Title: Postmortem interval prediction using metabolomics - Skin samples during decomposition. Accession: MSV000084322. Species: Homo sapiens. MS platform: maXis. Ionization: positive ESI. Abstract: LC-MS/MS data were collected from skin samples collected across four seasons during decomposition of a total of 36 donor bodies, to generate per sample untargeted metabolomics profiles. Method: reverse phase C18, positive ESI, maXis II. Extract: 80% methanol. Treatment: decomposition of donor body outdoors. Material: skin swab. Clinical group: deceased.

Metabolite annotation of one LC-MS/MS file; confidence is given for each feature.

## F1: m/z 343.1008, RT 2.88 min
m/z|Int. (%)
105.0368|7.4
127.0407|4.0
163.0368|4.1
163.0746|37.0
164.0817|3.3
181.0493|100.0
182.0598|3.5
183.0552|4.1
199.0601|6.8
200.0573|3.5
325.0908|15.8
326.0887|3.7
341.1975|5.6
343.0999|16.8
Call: Composition C15H19O9+; not identified further.
Peak formulas, by exact mass: 127.0407: C6H7O3+; 163.0746: C10H11O2+; 181.0493: C9H9O4+; 199.0601: C9H11O5+; 325.0908: C15H17O8+ (loss of H2O); 343.0999: C15H19O9+ (precursor)

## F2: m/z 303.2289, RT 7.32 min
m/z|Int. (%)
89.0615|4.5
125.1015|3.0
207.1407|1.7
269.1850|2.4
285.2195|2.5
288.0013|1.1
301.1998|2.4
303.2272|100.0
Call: Composition C18H32NaO2+; not identified further. Another ion of the same compound would help confirm this.
Peak formulas, by exact mass: 285.2195: C18H30NaO+ (loss of H2O); 303.2272: C18H32NaO2+ (precursor)

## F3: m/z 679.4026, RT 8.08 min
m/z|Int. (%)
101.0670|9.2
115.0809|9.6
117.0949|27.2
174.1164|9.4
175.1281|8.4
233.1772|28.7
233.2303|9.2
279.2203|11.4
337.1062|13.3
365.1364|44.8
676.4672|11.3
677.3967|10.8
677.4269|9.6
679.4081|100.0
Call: Ion C40H49F2N8+; neutral C40H48F2N8, RDBE 20; structure open.
Peak formulas, by exact mass: 174.1164: C6H13FN5+; 175.1281: C10H17F2+; 233.1772: C13H21N4+; 279.2203: C17H28FN2+; 679.4081: C40H49F2N8+ (precursor)

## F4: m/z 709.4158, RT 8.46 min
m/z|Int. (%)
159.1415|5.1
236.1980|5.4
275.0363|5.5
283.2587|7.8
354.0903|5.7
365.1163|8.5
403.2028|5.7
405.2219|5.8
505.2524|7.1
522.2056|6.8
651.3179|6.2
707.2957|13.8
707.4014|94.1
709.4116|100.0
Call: C41H51F2N8O+ fits the precursor and fragments; [M+H]+ of C41H50F2N8O. Structure not assigned.
Peak formulas, by exact mass: 236.1980: C8H23FN7+; 283.2587: C14H31N6+; 522.2056: C31H26F2N5O+; 709.4116: C41H51F2N8O+ (precursor)
